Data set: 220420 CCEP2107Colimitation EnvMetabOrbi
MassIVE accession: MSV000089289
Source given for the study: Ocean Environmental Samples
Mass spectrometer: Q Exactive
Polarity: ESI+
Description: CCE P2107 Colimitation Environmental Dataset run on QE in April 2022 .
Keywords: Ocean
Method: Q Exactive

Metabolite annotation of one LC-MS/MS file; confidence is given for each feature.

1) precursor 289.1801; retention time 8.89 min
Large, over 25%:
149.0599 [C9H9O2+ (loss of C9H16O)],271.1693 [C18H23O2+ (loss of H2O)],289.1799 [precursor]
Small, up to 25%:
95.0857 [C7H11+ (loss of C11H14O3)],109.1013 [C8H13+ (loss of C10H12O3)],121.1014,145.1015,149.0966 [C10H13O+ (loss of C8H12O2)],151.0756,159.1171 [C12H15+ (loss of C6H10O3)],173.0963 [C12H13O+ (loss of C6H12O2)],187.1118,191.1066 [C12H15O2+ (loss of C6H10O)],229.1592 [C16H21O+ (loss of C2H4O2)]
Assignment: Level 3: related to the [M+H]+ ion of 3,8,12,16-tetramethyl-7,18-dioxatricyclo[13.3.0.06,8]octadeca-2,11,15-trien-17-one, CC1=CCCC2(C)OC2CCC(C)=CC2OC(=O)C(C)=C2CC1, with -C2H4 (-28.0313 Da). Ion C18H25O3+, neutral C18H24O3. The scaffold is a hypothesis.

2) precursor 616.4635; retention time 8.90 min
Large, over 25%:
117.0911 [C6H13O2+],175.1332 [C9H19O3+]
Small, up to 25%:
89.0599,95.0494,97.0645 [C6H9O+],99.0446,99.0805 [C6H11O+],101.0960,107.0853,109.0655,115.0755 [C6H11O2+],119.0858,121.1013,233.1750 [C12H25O4+]
Assignment: PPG (10), CC(O)COC(C)COC(C)COC(C)COC(C)COC(C)COC(C)COC(C)COC(C)COC(C)CO or a close isomer (C30H62O11, [M+NH4]+). Likely class: Organooxygen compounds. Estimated probability 0.92.
Structure candidates for C30H62O11 [M+NH4]+, most likely first: PPG (10), CC(O)COC(C)COC(C)COC(C)COC(C)COC(C)COC(C)COC(C)COC(C)COC(C)CO 0.46 | CC(O)COC(C)COC(C)COC(C)COC(C)COCC(C)OCC(C)OCC(C)OCC(C)OCC(C)O 0.10 | something else 0.44

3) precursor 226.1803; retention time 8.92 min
Large, over 25%:
81.0701 [C6H9+ (loss of C7H15NO2)],83.0857 [C6H11+ (loss of C7H13NO2)],91.0544 [C7H7+ (loss of C6H17NO2)],95.0856 [C7H11+ (loss of C6H13NO2)],163.1483 [C12H19+ (loss of CH5NO2)],180.1748 [C12H22N+ (loss of CH2O2)],226.1804 [precursor]
Small, up to 25%:
93.0700 [C7H9+ (loss of C6H15NO2)],97.1013 [C7H13+ (loss of C6H11NO2)],107.0856 [C8H11+ (loss of C5H13NO2)],121.1013,173.1326 [C13H17+ (loss of 2 H2O + NH3)],181.1588 [C12H21O+ (loss of CH3NO)],208.1698 [C13H22NO+ (loss of H2O)]
Assignment: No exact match. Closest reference: Brassylic acid, O=C(O)CCCCCCCCCCCC(=O)O ([M+H-H2O]+ 227.1642), shifted by -0.9840 (+HN -O). Ion formula C13H24NO2+. Likely change: O replaced by NH (such as acid to amide). The link is tentative.

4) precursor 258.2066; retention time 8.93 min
Large, over 25%:
180.1746 [C12H22N+ (loss of C2H6O3)],226.1801 [C13H24NO2+ (loss of CH4O)]
Small, up to 25%:
81.0700 [C6H9+ (loss of C8H19NO3)],83.0856 [C6H11+ (loss of C8H17NO3)],93.0699 [C7H9+ (loss of C7H19NO3)],95.0855 [C7H11+ (loss of C7H17NO3)],97.1012 [C7H13+ (loss of C7H15NO3)],107.0855 [C8H11+ (loss of C6H17NO3)],121.1012,163.1481 [C12H19+ (loss of C2H9NO3)],173.1325 [C13H17+ (loss of CH11NO3)],181.1586 [C12H21O+ (loss of C2H7NO2)],198.1851 [C12H24NO+ (loss of C2H4O2)],208.1696 [C13H22NO+ (loss of CH6O2)]
Assignment: Composition C14H28NO3+; not identified further. Estimated probability 1.00.

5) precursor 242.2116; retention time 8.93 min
Large, over 25%:
81.0701 [C6H9+ (loss of C8H19NO2)],83.0857 [C6H11+ (loss of C8H17NO2)],95.0857 [C7H11+ (loss of C7H17NO2)],97.1013 [C7H13+ (loss of C7H15NO2)],107.0857 [C8H11+ (loss of C6H17NO2)],109.1013 [C8H13+ (loss of C6H15NO2)],121.1014,123.1170 [C9H15+ (loss of C5H13NO2)],133.1014,189.1638 [C14H21+ (loss of 2 H2O + NH3)],207.1744 [C14H23O+ (loss of H2O + NH3)],242.2118 [precursor]
Small, up to 25%:
119.0857 [C9H11+ (loss of C5H17NO2)],147.1169 [C11H15+ (loss of C3H13NO2)]
Assignment: Composition C14H28NO2+; not identified further. Estimated probability 1.00.

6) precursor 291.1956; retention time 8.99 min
Large, over 25%:
231.1746 [C16H23O+ (loss of C2H4O2)],273.1852 [C18H25O2+ (loss of H2O)],291.1955 [precursor]
Small, up to 25%:
107.0856 [C8H11+ (loss of C10H16O3)],119.0857 [C9H11+ (loss of C9H16O3)],133.1013,171.1170 [C13H15+ (loss of C5H12O3)],175.1119 [C12H15O+ (loss of C6H12O2)],203.1434 [C14H19O+ (loss of C4H8O2)],211.1484 [C16H19+ (loss of C2H8O3)],213.1639 [C16H21+ (loss of C2H6O3)],215.1433 [C15H19O+ (loss of C3H8O2)],229.1590 [C16H21O+ (loss of C2H6O2)],255.1747 [C18H23O+ (loss of 2 H2O)]
Assignment: C18H27O3+; most likely C18H26O3 as [M+H]+. No structure assigned. Estimated probability 0.97.

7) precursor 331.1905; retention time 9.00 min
Large, over 25%:
271.1694 [C18H23O2+ (loss of C2H4O2)],313.1796 [C20H25O3+ (loss of H2O)],331.1896 [precursor]
Small, up to 25%:
81.0702 [C6H9+],93.0700 [C7H9+],95.0857 [C7H11+],107.0857 [C8H11+],119.0855 [C9H11+],121.1012,133.1013,157.1017 [C12H13+ (loss of C8H14O4)],171.1168 [C13H15+ (loss of C7H12O4)],285.1853 [C19H25O2+ (loss of CH2O2)],295.2281
Assignment: Composition C20H27O4+; not identified further. Estimated probability 1.00.

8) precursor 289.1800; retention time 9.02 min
Large, over 25%:
109.0650 [C7H9O+ (loss of C11H16O2)],229.1583 [C16H21O+ (loss of C2H4O2)],271.1694 [C18H23O2+ (loss of H2O)],289.1797 [precursor]
Small, up to 25%:
95.0856 [C7H11+ (loss of C11H14O3)],119.0857 [C9H11+ (loss of C9H14O3)],133.1013,145.1015,161.0962 [C11H13O+ (loss of C7H12O2)],171.1172 [C13H15+ (loss of C5H10O3)],187.1118 [C13H15O+ (loss of C5H10O2)],211.1479 [C16H19+ (loss of C2H6O3)],226.1804,243.1747 [C17H23O+ (loss of CH2O2)]
Assignment: Composition C18H25O3+; not identified further. Estimated probability 1.00.

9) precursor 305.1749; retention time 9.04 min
Large, over 25%:
107.0856 [C8H11+ (loss of C10H14O4)],125.0961 [C8H13O+ (loss of C10H12O3)],163.0755 [C10H11O2+ (loss of C8H14O2)],287.1648 [C18H23O3+ (loss of H2O)],305.1746 [precursor]
Small, up to 25%:
95.0857 [C7H11+],109.0651 [C7H9O+ (loss of C11H16O3)],109.1013 [C8H13+ (loss of C10H12O4)],119.0856 [C9H11+ (loss of C9H14O4)],121.1013,171.1171 [C13H15+ (loss of C5H10O4)],245.1538 [C16H21O2+ (loss of C2H4O2)],247.1324 [C15H19O3+ (loss of C3H6O)],259.1694 [C17H23O2+ (loss of CH2O2)]
Assignment: Composition C18H25O4+; not identified further. Estimated probability 1.00.

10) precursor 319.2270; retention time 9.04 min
Large, over 25%:
81.0702 [C6H9+],93.0700 [C7H9+],95.0856 [C7H11+],107.0855 [C8H11+],109.1013 [C8H13+],121.1012,133.1012,135.0804,147.1170 [C11H15+ (loss of C9H16O3)],173.1326 [C13H17+ (loss of C7H14O3)],191.1429 [C13H19O+ (loss of C7H12O2)],301.1800,301.2163 [C20H29O2+ (loss of H2O)],319.2267 [precursor]
Assignment: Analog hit: FA 18:4+1O | CCC=CCC1C(=O)C=CC1CCCCCCCC(=O)O | [M+H-H2O]+ | delta +44.0262 | +C2H4O. Ion formula C20H31O3+. The link is tentative.

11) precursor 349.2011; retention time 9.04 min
Large, over 25%:
81.0700 [C6H9+],95.0857 [C7H11+],105.0700 [C8H9+],107.0856 [C8H11+],109.1013 [C8H13+],119.0856 [C9H11+],121.1015,145.1014,157.1014 [C12H13+ (loss of C8H16O5)],159.1170 [C12H15+ (loss of C8H14O5)],185.0963 [C13H13O+ (loss of C7H16O4)],203.1068 [C13H15O2+ (loss of C7H14O3)],331.1899 [C20H27O4+ (loss of H2O)],349.1997 [precursor]
Assignment: Composition C20H29O5+; not identified further. Estimated probability 1.00.

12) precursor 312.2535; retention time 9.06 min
Large, over 25%:
95.0492 [C6H7O+],277.2164 [C18H29O2+ (loss of H2O + NH3)],294.2429 [C18H32NO2+ (loss of H2O)],295.2268 [C18H31O3+ (loss of NH3)]
Small, up to 25%:
81.0701 [C6H9+],93.0699 [C7H9+],95.0856 [C7H11+],107.0856 [C8H11+],109.1012,121.1012,133.1012,135.1168 [C10H15+ (loss of C8H19NO3)],235.2058 [C16H27O+ (loss of C2H7NO2)],259.2059
Assignment: Composition C18H34NO3+; not identified further. Estimated probability 1.00.

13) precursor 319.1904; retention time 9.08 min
Large, over 25%:
81.0701 [C6H9+],95.0856 [C7H11+],107.0856 [C8H11+],109.0648 [C7H9O+],109.1013 [C8H13+],113.0598 [C6H9O2+],114.0631,119.0854 [C9H11+],121.1012,161.0961 [C11H13O+ (loss of C8H14O3)],217.1587 [C15H21O+ (loss of C4H6O3)],301.1799 [C19H25O3+ (loss of H2O)],301.2165,319.1894 [precursor]
Assignment: Composition C19H27O4+; not identified further. Estimated probability 0.99.

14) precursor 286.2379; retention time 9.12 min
Large, over 25%:
95.0855 [C7H11+ (loss of C9H21NO3)],177.1638 [C13H21+ (loss of C3H11NO3)],195.1745 [C13H23O+ (loss of C3H9NO2)],212.2007 [C13H26NO+ (loss of C3H6O2)],227.2007 [C14H27O2+ (loss of C2H5NO)],230.2116 [C13H28NO2+ (loss of C3H4O)],269.2113 [C16H29O3+ (loss of NH3)]
Small, up to 25%:
81.0701 [C6H9+],97.1013 [C7H13+ (loss of C9H19NO3)],109.1012 [C8H13+ (loss of C8H19NO3)],121.1013,210.1864 [C13H24NO+ (loss of C3H8O2)],213.1855 [C13H25O2+ (loss of C3H7NO)],251.1642
Assignment: C16H32NO3+; most likely C16H31NO3 as [M+H]+. No structure assigned. Estimated probability 0.73.

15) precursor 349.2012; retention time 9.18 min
Large, over 25%:
89.0599,93.0700 [C7H9+],107.0857 [C8H11+],109.1015 [C8H13+],123.0806 [C8H11O+],133.1012,145.1014,151.0966 [C6H15O4+ (loss of C14H14O)],157.1012 [C12H13+ (loss of C8H16O5)],173.1327 [C13H17+ (loss of C7H12O5)],189.1278 [C13H17O+ (loss of C7H12O4)],303.1964 [C19H27O3+ (loss of CH2O2)],331.1903 [C20H27O4+ (loss of H2O)],349.1997 [precursor]
Assignment: C20H29O5+; most likely C20H28O5 as [M+H]+. No structure assigned. Estimated probability 0.93.

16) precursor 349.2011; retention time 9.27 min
Large, over 25%:
83.0856 [C6H11+],89.0598,95.0856 [C7H11+],97.1013 [C7H13+],105.0701 [C8H9+],107.0856 [C8H11+],109.1014 [C8H13+],119.0856 [C9H11+],159.1172 [C12H15+ (loss of C8H14O5)],189.1275 [C13H17O+ (loss of C7H12O4)],220.1782,289.1801 [C18H25O3+ (loss of C2H4O2)],331.1905 [C20H27O4+ (loss of H2O)],349.2000 [precursor]
Assignment: Composition C20H29O5+; not identified further. Estimated probability 1.00.

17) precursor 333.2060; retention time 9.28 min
Large, over 25%:
98.9843,315.1955 [C20H27O3+ (loss of H2O)],333.2073 [precursor]
Small, up to 25%:
93.0701 [C7H9+],95.0857 [C7H11+],107.0855 [C8H11+],109.0650 [C7H9O+],109.1014 [C8H13+],119.0856 [C9H11+],121.1012,133.1013,135.0806,145.1012,173.1325 [C13H17+ (loss of C7H12O4)]
Assignment: Composition C20H29O4+; not identified further. Estimated probability 1.00.

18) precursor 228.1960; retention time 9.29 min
Large, over 25%:
81.0701 [C6H9+ (loss of C7H17NO2)],83.0857 [C6H11+ (loss of C7H15NO2)],95.0856 [C7H11+ (loss of C6H15NO2)],97.1013 [C7H13+ (loss of C6H13NO2)],109.1013 [C8H13+ (loss of C5H13NO2)],133.1013,175.1483 [C13H19+ (loss of 2 H2O + NH3)],193.1588 [C13H21O+ (loss of H2O + NH3)]
Small, up to 25%:
93.0700 [C7H9+ (loss of C6H17NO2)],111.0805 [C7H11O+ (loss of C6H15NO)],119.0856 [C9H11+ (loss of C4H15NO2)],147.1169 [C11H15+ (loss of C2H11NO2)],151.1483 [C11H19+ (loss of C2H7NO2)],228.1972 [precursor]
Assignment: Composition C13H26NO2+; not identified further. Estimated probability 1.00.

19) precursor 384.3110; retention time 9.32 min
Large, over 25%:
331.2633 [C22H35O2+ (loss of 2 H2O + NH3)],366.3005 [C22H40NO3+ (loss of H2O)]
Small, up to 25%:
81.0701 [C6H9+],93.0700 [C7H9+],95.0856 [C7H11+],107.0856 [C8H11+],109.1013 [C8H13+],121.1012,145.1013,240.1961 [C14H26NO2+ (loss of C8H16O2)],275.2371 [C19H31O+ (loss of C3H11NO3)],313.2527 [C22H33O+ (loss of H9NO3)],348.2902 [C22H38NO2+ (loss of 2 H2O)],349.2737 [C22H37O3+ (loss of H2O + NH3)]
Assignment: Composition C22H42NO4+; not identified further. Estimated probability 0.99.

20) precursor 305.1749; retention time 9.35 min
Large, over 25%:
81.0701 [C6H9+],95.0856 [C7H11+],107.0705 [C4H11O3+ (loss of C14H14O)],107.0856 [C8H11+ (loss of C10H14O4)],109.0648 [C7H9O+ (loss of C11H16O3)],109.1014 [C8H13+ (loss of C10H12O4)],119.0857 [C9H11+ (loss of C9H14O4)],121.1013,145.1012,159.1169 [C12H15+ (loss of C6H10O4)],245.1541 [C16H21O2+ (loss of C2H4O2)],287.1645 [C18H23O3+ (loss of H2O)],287.2006,305.1746 [precursor]
Assignment: Composition C18H25O4+; not identified further. Estimated probability 1.00.

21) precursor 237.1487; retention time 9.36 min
Large, over 25%:
119.0856 [C9H11+ (loss of C5H10O3)],121.1013,131.0856 [C10H11+ (loss of C4H10O3)],133.1013,149.1327 [C11H17+ (loss of C3H4O3)],159.1170 [C12H15+ (loss of C2H6O3)],161.1326 [C12H17+ (loss of C2H4O3)],173.1326 [C13H17+ (loss of CH2O2 + H2O)],177.1275 [C12H17O+ (loss of C2H4O2)],191.1431 [C13H19O+ (loss of CH2O2)],205.1225 [C13H17O2+ (loss of CH4O)],219.1382 [C14H19O2+ (loss of H2O)],237.1485 [precursor]
Small, up to 25%:
107.0856 [C8H11+ (loss of C6H10O3)]
Assignment: Composition C14H21O3+; not identified further. Estimated probability 1.00.

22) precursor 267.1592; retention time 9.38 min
Large, over 25%:
165.0911 [C10H13O2+ (loss of C5H10O2)],179.0703 [C10H11O3+ (loss of C5H12O)],211.0966 [C11H15O4+ (loss of C4H8)],235.1330 [C14H19O3+ (loss of CH4O)],267.1588 [precursor]
Small, up to 25%:
107.0857 [C8H11+ (loss of C7H12O4)],123.0805 [C8H11O+ (loss of C7H12O3)],135.0806,137.0598 [C8H9O2+ (loss of C7H14O2)],151.0756 [C9H11O2+ (loss of C6H12O2)],189.1275 [C13H17O+ (loss of C2H6O3)],193.0858 [C11H13O3+ (loss of C4H10O)],207.1379 [C13H19O2+ (loss of C2H4O2)],221.1538 [C14H21O2+ (loss of CH2O2)]
Assignment: C15H23O4+; most likely C15H22O4 as [M+H]+. No structure assigned. Estimated probability 0.90.

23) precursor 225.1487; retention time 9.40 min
Large, over 25%:
107.0856 [C8H11+ (loss of C5H10O3)],123.0805 [C8H11O+ (loss of C5H10O2)],207.1381 [C13H19O2+ (loss of H2O)]
Small, up to 25%:
99.0441 [C5H7O2+ (loss of C8H14O)],119.0856 [C9H11+ (loss of C4H10O3)],121.1012,125.0961 [C8H13O+ (loss of C5H8O2)],137.0962 [C9H13O+ (loss of C4H8O2)],147.1169 [C11H15+ (loss of C2H6O3)],149.0962 [C10H13O+ (loss of C3H8O2)],163.1119 [C11H15O+ (loss of C2H6O2)],165.1276 [C11H17O+ (loss of C2H4O2)],189.1274 [C13H17O+ (loss of 2 H2O)],225.1482 [precursor]
Assignment: C13H21O3+; most likely C13H20O3 as [M+H]+. No structure assigned. Estimated probability 0.94.

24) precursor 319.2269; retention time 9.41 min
Large, over 25%:
81.0701 [C6H9+],93.0701 [C7H9+],95.0857 [C7H11+],107.0857 [C8H11+],109.1013 [C8H13+],119.0857 [C9H11+],121.1013,133.1014,145.1014,159.1170 [C12H15+ (loss of C8H16O3)],161.0963 [C11H13O+ (loss of C9H18O2)],217.1590 [C15H21O+ (loss of C5H10O2)],301.2164 [C20H29O2+ (loss of H2O)],319.2266 [precursor]
Assignment: Composition C20H31O3+; not identified further. Estimated probability 1.00.

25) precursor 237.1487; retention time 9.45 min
Large, over 25%:
131.0857 [C10H11+ (loss of C4H10O3)],159.1171 [C12H15+ (loss of C2H6O3)],161.1327 [C12H17+ (loss of C2H4O3)],205.1226 [C13H17O2+ (loss of CH4O)],219.1383 [C14H19O2+ (loss of H2O)]
Small, up to 25%:
107.0857 [C8H11+ (loss of C6H10O3)],119.0857 [C9H11+ (loss of C5H10O3)],121.1013,133.1013,135.1169 [C10H15+ (loss of C4H6O3)],177.1277 [C12H17O+ (loss of C2H4O2)],187.1120 [C13H15O+ (loss of CH6O2)],191.1432 [C13H19O+ (loss of CH2O2)],237.1480 [precursor]
Assignment: Composition C14H21O3+; not identified further. Estimated probability 1.00.

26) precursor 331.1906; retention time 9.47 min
Large, over 25%:
271.1698 [C18H23O2+ (loss of C2H4O2)],285.1852 [C19H25O2+ (loss of CH2O2)],313.1796 [C20H25O3+ (loss of H2O)],331.1899 [precursor]
Small, up to 25%:
81.0701 [C6H9+],95.0857 [C7H11+],107.0856 [C8H11+],109.1013 [C8H13+],145.1013,151.0757 [C9H11O2+ (loss of C11H16O2)],171.1169 [C13H15+ (loss of C7H12O4)],197.1328 [C15H17+ (loss of C5H10O4)],257.1540 [C17H21O2+ (loss of C3H6O2)],267.1745 [C19H23O+ (loss of CH2O2 + H2O)]
Assignment: Composition C20H27O4+; not identified further. Estimated probability 1.00.

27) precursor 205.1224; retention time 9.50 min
Large, over 25%:
131.0857 [C10H11+ (loss of C3H6O2)],159.1171 [C12H15+ (loss of CH2O2)],205.1225 [precursor]
Small, up to 25%:
105.0700 [C8H9+ (loss of C5H8O2)],119.0856 [C9H11+ (loss of C4H6O2)],133.1012,135.0806,145.1013,147.0807 [C10H11O+ (loss of C3H6O)],149.0963 [C10H13O+ (loss of C3H4O)],161.1324 [C12H17+ (loss of CO2)],163.1119 [C11H15O+ (loss of C2H2O)],177.1276 [C12H17O+ (loss of CO)],187.1119 [C13H15O+ (loss of H2O)]
Assignment: Composition C13H17O2+; not identified further. Estimated probability 1.00.

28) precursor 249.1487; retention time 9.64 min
Large, over 25%:
85.0649 [C5H9O+ (loss of C10H12O2)],135.0805
Small, up to 25%:
107.0492 [C7H7O+ (loss of C8H14O2)],121.1013,147.0805,149.0598 [C9H9O2+ (loss of C6H12O)],175.1118 [C12H15O+ (loss of C3H6O2)],179.0704 [C10H11O3+ (loss of C5H10)],231.1381 [C15H19O2+ (loss of H2O)],249.1486 [precursor]
Assignment: Composition C15H21O3+; not identified further. Estimated probability 1.00.

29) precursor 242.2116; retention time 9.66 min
Large, over 25%:
81.0701 [C6H9+ (loss of C8H19NO2)],83.0857 [C6H11+ (loss of C8H17NO2)],95.0856 [C7H11+ (loss of C7H17NO2)],97.1013 [C7H13+ (loss of C7H15NO2)],109.1013 [C8H13+ (loss of C6H15NO2)],123.1169 [C9H15+ (loss of C5H13NO2)],133.1012,189.1638 [C14H21+ (loss of 2 H2O + NH3)],207.1745 [C14H23O+ (loss of H2O + NH3)],242.2116 [precursor]
Small, up to 25%:
107.0856 [C8H11+ (loss of C6H17NO2)],119.0856 [C9H11+ (loss of C5H17NO2)],121.1012,147.1169 [C11H15+ (loss of C3H13NO2)]
Assignment: Composition C14H28NO2+; not identified further. Estimated probability 1.00.

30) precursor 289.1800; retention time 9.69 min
Large, over 25%:
271.1696 [C18H23O2+ (loss of H2O)],289.1802 [precursor]
Small, up to 25%:
95.0857 [C7H11+ (loss of C11H14O3)],109.0650 [C7H9O+ (loss of C11H16O2)],109.1014 [C8H13+ (loss of C10H12O3)],165.0910 [C10H13O2+ (loss of C8H12O)],171.1169 [C13H15+ (loss of C5H10O3)],173.0965 [C12H13O+ (loss of C6H12O2)],185.1324 [C14H17+ (loss of C4H8O3)],187.1483 [C14H19+ (loss of C4H6O3)],189.1275 [C13H17O+ (loss of C5H8O2)],195.1170 [C15H15+ (loss of C3H10O3)],211.1486 [C16H19+ (loss of C2H6O3)],229.1588 [C16H21O+ (loss of C2H4O2)]
Assignment: Composition C18H25O3+; not identified further. Estimated probability 1.00.

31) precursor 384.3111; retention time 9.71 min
Large, over 25%:
81.0701 [C6H9+],93.0700 [C7H9+],95.0857 [C7H11+],107.0856 [C8H11+],109.1014 [C8H13+],111.0807 [C7H11O+],121.1013,133.1014,135.1167 [C10H15+],175.1483 [C13H19+],228.1963 [C13H26NO2+ (loss of C9H16O2)],331.2632 [C22H35O2+ (loss of 2 H2O + NH3)],348.2900 [C22H38NO2+ (loss of 2 H2O)],349.2742 [C22H37O3+ (loss of H2O + NH3)]
Assignment: Composition C22H42NO4+; not identified further. Estimated probability 1.00.

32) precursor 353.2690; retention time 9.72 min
Large, over 25%:
85.1014 [C6H13+],317.2476 [C21H33O2+ (loss of 2 H2O)]
Small, up to 25%:
81.0701 [C6H9+],95.0856 [C7H11+],105.0701 [C8H9+],109.1013 [C8H13+],119.0857 [C9H11+],159.1170 [C12H15+ (loss of C9H22O4)],161.1326 [C12H17+ (loss of C9H20O4)],173.1327 [C13H17+ (loss of C8H20O4)],185.1326 [C14H17+ (loss of C7H20O4)],187.1483 [C14H19+ (loss of C7H18O4)],287.2372 [C20H31O+ (loss of CH6O3)],299.2372 [C21H31O+ (loss of 3 H2O)]
Assignment: C21H37O4+; most likely C21H36O4 as [M+H]+. No structure assigned. Estimated probability 0.87.

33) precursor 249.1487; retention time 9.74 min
Large, over 25%:
85.0650 [C5H9O+ (loss of C10H12O2)],149.0599 [C9H9O2+ (loss of C6H12O)]
Small, up to 25%:
121.0285 [C7H5O2+ (loss of C8H16O)],127.0754,135.0805,147.0805,161.0962,175.1119 [C12H15O+ (loss of C3H6O2)],189.1275 [C13H17O+ (loss of C2H4O2)],217.1225 [C14H17O2+ (loss of CH4O)],249.1486 [precursor]
Assignment: Composition C15H21O3+; not identified further. Estimated probability 1.00.
